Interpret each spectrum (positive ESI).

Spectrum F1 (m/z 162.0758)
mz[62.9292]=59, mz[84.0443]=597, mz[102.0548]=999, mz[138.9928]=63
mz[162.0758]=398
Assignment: C6H12NO4+; most likely C6H11NO4 as [M+H]+. No structure assigned. Class: Carboxylic acids and derivatives. (p = 0.91). Retention 985 s.
Peak assignments: m/z 84.0443 C4H6NO+ loss of C2H6O3; m/z 102.0548 C4H8NO2+ loss of C2H4O2; m/z 162.0758 C6H12NO4+ precursor
Possible structures for C6H11NO4 [M+H]+ (probability): 3-aminoadipic acid, NC(CCC(=O)O)CC(=O)O: 0.33; 4-methoxy-3-(methylamino)-4-oxobutanoic acid, CNC(CC(=O)O)C(=O)OC: 0.10; 3-(methylamino)pentanedioic acid, CNC(CC(=O)O)CC(=O)O: 0.09; methyl glutamate, COC(=O)C(N)CCC(=O)O: 0.08; none of these: 0.40

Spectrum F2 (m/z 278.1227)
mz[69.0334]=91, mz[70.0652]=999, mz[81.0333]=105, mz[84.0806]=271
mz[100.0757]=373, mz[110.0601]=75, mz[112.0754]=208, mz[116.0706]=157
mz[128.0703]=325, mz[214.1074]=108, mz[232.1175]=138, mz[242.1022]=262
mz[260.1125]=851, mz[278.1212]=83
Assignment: C11H20NO7+; most likely C11H19NO7 as [M+H]+. No structure assigned. Class: Carboxylic acids and derivatives. (p = 1.00). Retention 987 s.
Peak assignments: m/z 69.0334 C4H5O+; m/z 70.0652 C4H8N+; m/z 81.0333 C5H5O+; m/z 84.0806 C5H10N+; m/z 100.0757 C5H10NO+; m/z 110.0601 C6H8NO+; m/z 112.0754 C6H10NO+; m/z 116.0706 C5H10NO2+; m/z 128.0703 C6H10NO2+; m/z 214.1074 C10H16NO4+ loss of CH2O2 + H2O; m/z 232.1175 C10H18NO5+ loss of CH2O2; m/z 242.1022 C11H16NO5+ loss of 2 H2O; m/z 260.1125 C11H18NO6+ loss of H2O; m/z 278.1212 C11H20NO7+ precursor
Possible structures for C11H19NO7 [M+H]+ (probability): O=C(CN1CCCC1C(=O)O)C(O)C(O)C(O)CO: 0.16; N-(1-Deoxy-1-fructosyl)proline, O=C(O)C1CCCN1CC1(O)OC(CO)C(O)C1O: 0.15; O=C(O)C1CCCN1CC1(O)OCC(O)C(O)C1O: 0.09; none of these: 0.60

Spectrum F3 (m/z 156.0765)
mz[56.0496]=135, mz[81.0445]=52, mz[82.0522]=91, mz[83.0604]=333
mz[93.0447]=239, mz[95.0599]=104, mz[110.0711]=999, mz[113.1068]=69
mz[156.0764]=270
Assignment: [M+H]+ of histidine (C6H9N3O2); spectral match. NC(Cc1c[nH]cn1)C(=O)O. (Organic acids and derivatives > Carboxylic acids and derivatives). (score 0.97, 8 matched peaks). Retention 987 s.
Peak assignments: m/z 56.0496 C3H6N+; m/z 81.0445 C4H5N2+ (*Cc1c[nH]cn1); m/z 83.0604 C4H7N2+ (*Cc1c[nH]cn1); m/z 93.0447 C5H5N2+ loss of CH5NO2; m/z 95.0599 C5H7N2+ loss of CH3NO2; m/z 110.0711 C5H8N3+ histidine immonium; m/z 156.0764 C6H10N3O2+ precursor

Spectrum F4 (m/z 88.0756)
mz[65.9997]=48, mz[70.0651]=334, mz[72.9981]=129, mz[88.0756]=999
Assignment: C4H10NO+; most likely C4H9NO as [M+H]+. No structure assigned. (p = 0.98). Retention 988 s.
Peak assignments: m/z 70.0651 C4H8N+ loss of H2O; m/z 88.0756 C4H10NO+ precursor
Possible structures for C4H9NO [M+H]+ (probability): 2-(1-Aziridinyl)ethanol, OCCN1CC1: 0.26; (1-methylaziridin-2-yl)methanol, CN1CC1CO: 0.05; 2-aminobut-3-en-2-ol, C=CC(C)(N)O: 0.05; none of these: 0.64

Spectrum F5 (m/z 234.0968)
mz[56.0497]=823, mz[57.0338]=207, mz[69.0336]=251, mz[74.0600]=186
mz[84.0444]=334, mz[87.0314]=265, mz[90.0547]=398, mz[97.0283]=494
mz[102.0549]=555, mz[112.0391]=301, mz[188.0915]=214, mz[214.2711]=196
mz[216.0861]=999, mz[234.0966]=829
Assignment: The ion is C9H16NO6+. Class: Carboxylic acids and derivatives. (p = 1.00). Retention 991 s.
Peak assignments: m/z 56.0497 C3H6N+; m/z 57.0338 C3H5O+; m/z 69.0336 C4H5O+; m/z 74.0600 C3H8NO+; m/z 84.0444 C4H6NO+; m/z 90.0547 C3H8NO2+; m/z 97.0283 C5H5O2+; m/z 102.0549 C4H8NO2+; m/z 112.0391 C5H6NO2+; m/z 188.0915 C8H14NO4+ loss of CH2O2; m/z 216.0861 C9H14NO5+ loss of H2O; m/z 234.0966 C9H16NO6+ precursor

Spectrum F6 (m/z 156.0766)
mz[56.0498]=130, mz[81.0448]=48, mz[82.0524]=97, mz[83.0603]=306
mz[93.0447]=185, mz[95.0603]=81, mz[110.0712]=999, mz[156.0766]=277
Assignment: [M+H]+, C6H9N3O2, NC(Cc1c[nH]cn1)C(=O)O, histidine [level 2]. Belongs to Organic acids and derivatives > Carboxylic acids and derivatives. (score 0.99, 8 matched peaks). Retention 996 s.
Peak assignments: m/z 56.0498 C3H6N+; m/z 81.0448 C4H5N2+ (*Cc1c[nH]cn1); m/z 83.0603 C4H7N2+ (*Cc1c[nH]cn1); m/z 93.0447 C5H5N2+ loss of CH5NO2; m/z 95.0603 C5H7N2+ loss of CH3NO2; m/z 110.0712 C5H8N3+ histidine immonium; m/z 156.0766 C6H10N3O2+ precursor

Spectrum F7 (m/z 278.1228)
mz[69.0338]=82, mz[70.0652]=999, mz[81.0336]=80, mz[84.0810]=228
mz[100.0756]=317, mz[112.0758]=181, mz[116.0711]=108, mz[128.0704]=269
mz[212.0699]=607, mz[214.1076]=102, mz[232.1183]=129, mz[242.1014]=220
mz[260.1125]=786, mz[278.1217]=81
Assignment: C11H20NO7+; most likely C11H19NO7 as [M+H]+. No structure assigned. Class: Carboxylic acids and derivatives. (p = 0.98). Retention 996 s.
Peak assignments: m/z 69.0338 C4H5O+; m/z 70.0652 C4H8N+; m/z 81.0336 C5H5O+; m/z 84.0810 C5H10N+; m/z 100.0756 C5H10NO+; m/z 112.0758 C6H10NO+; m/z 116.0711 C5H10NO2+; m/z 128.0704 C6H10NO2+; m/z 214.1076 C10H16NO4+ loss of CH2O2 + H2O; m/z 232.1183 C10H18NO5+ loss of CH2O2; m/z 242.1014 C11H16NO5+ loss of 2 H2O; m/z 260.1125 C11H18NO6+ loss of H2O; m/z 278.1217 C11H20NO7+ precursor
Possible structures for C11H19NO7 [M+H]+ (probability): O=C(CN1CCCC1C(=O)O)C(O)C(O)C(O)CO: 0.16; N-(1-Deoxy-1-fructosyl)proline, O=C(O)C1CCCN1CC1(O)OC(CO)C(O)C1O: 0.15; O=C(O)C1CCCN1CC1(O)OCC(O)C(O)C1O: 0.09; none of these: 0.60

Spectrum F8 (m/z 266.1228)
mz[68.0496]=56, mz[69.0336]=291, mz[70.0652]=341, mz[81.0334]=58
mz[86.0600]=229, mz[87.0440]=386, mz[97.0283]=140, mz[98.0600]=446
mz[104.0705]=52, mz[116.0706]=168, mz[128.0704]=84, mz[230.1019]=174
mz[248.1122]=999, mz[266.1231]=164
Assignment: C10H20NO7+; most likely C10H19NO7 as [M+H]+. No structure assigned. Class: Carboxylic acids and derivatives. (p = 0.97). Retention 999 s.
Peak assignments: m/z 68.0496 C4H6N+; m/z 69.0336 C4H5O+; m/z 70.0652 C4H8N+; m/z 81.0334 C5H5O+; m/z 86.0600 C4H8NO+; m/z 87.0440 C4H7O2+; m/z 97.0283 C5H5O2+; m/z 98.0600 C5H8NO+; m/z 104.0705 C4H10NO2+; m/z 116.0706 C5H10NO2+; m/z 128.0704 C6H10NO2+; m/z 230.1019 C10H16NO5+ loss of 2 H2O; m/z 248.1122 C10H18NO6+ loss of H2O; m/z 266.1231 C10H20NO7+ precursor
Possible structures for C10H19NO7 [M+H]+ (probability): 1-[(3-carboxypropyl)amino]-1-deoxy-fructofuranose, O=C(O)CCCNCC1(O)OC(CO)C(O)C1O: 0.30; O=C(O)CCCNCC1(O)OCC(O)C(O)C1O: 0.09; O=C(O)CCCNC1C(O)OC(CO)C(O)C1O: 0.06; O=C(O)CCCNCC(=O)C(O)C(O)C(O)CO: 0.04; O=C(O)CCCNCC1OC(O)(CO)C(O)C1O: 0.03; none of these: 0.48

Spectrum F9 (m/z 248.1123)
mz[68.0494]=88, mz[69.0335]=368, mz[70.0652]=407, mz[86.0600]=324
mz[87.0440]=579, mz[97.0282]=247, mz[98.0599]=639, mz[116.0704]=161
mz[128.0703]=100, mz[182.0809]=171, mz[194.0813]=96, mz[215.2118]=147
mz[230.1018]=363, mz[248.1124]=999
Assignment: The ion is C10H18NO6+. Class: Carboxylic acids and derivatives. (p = 1.00) May be an in-source fragment of F8. Retention 1000 s.
Peak assignments: m/z 68.0494 C4H6N+; m/z 69.0335 C4H5O+; m/z 70.0652 C4H8N+; m/z 86.0600 C4H8NO+; m/z 87.0440 C4H7O2+; m/z 97.0282 C5H5O2+; m/z 98.0599 C5H8NO+; m/z 116.0704 C5H10NO2+; m/z 128.0703 C6H10NO2+; m/z 182.0809 C9H12NO3+ loss of CH6O3; m/z 194.0813 C10H12NO3+ loss of 3 H2O; m/z 230.1018 C10H16NO5+ loss of H2O; m/z 248.1124 C10H18NO6+ precursor

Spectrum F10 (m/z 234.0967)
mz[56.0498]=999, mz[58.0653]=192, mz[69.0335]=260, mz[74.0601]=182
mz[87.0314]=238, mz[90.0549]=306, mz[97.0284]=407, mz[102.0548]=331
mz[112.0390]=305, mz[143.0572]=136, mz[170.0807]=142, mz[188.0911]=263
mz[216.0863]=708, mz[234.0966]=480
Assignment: The ion is C9H16NO6+. Class: Carboxylic acids and derivatives. (p = 1.00). Retention 1000 s.
Peak assignments: m/z 56.0498 C3H6N+; m/z 58.0653 C3H8N+; m/z 69.0335 C4H5O+; m/z 74.0601 C3H8NO+; m/z 90.0549 C3H8NO2+; m/z 97.0284 C5H5O2+; m/z 102.0548 C4H8NO2+; m/z 112.0390 C5H6NO2+; m/z 170.0807 C8H12NO3+ loss of CH2O2 + H2O; m/z 188.0911 C8H14NO4+ loss of CH2O2; m/z 216.0863 C9H14NO5+ loss of H2O; m/z 234.0966 C9H16NO6+ precursor

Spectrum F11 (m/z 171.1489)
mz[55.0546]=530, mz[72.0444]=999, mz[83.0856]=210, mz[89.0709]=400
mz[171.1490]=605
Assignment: C9H19N2O+; most likely C9H18N2O as [M+H]+. No structure assigned. (p = 0.98). Retention 1002 s.
Peak assignments: m/z 55.0546 C4H7+; m/z 72.0444 C3H6NO+ loss of C6H13N; m/z 83.0856 C6H11+ loss of C3H8N2O; m/z 89.0709 C3H9N2O+ loss of C6H10; m/z 171.1490 C9H19N2O+ precursor
Possible structures for C9H18N2O [M+H]+ (probability): 3-Cyclohexyl-1,1-dimethylurea, CN(C)C(=O)NC1CCCCC1: 0.26; none of these: 0.74

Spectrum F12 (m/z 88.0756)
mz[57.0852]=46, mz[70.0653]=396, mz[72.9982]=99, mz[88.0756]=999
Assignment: C4H10NO+; most likely C4H9NO as [M+H]+. No structure assigned. (p = 0.97). Retention 1003 s.
Peak assignments: m/z 70.0653 C4H8N+ loss of H2O; m/z 88.0756 C4H10NO+ precursor
Possible structures for C4H9NO [M+H]+ (probability): 2-(1-Aziridinyl)ethanol, OCCN1CC1: 0.26; 2-aminobut-3-en-2-ol, C=CC(C)(N)O: 0.04; 3-aminobut-3-en-2-ol, C=C(N)C(C)O: 0.03; none of these: 0.67

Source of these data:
Mass spectrometer: Q Exactive
This injection: run type: pooled QC; method: positive mode, MS2
Data set: "BeerOmics" Cold Spring Harbor metabolomics course
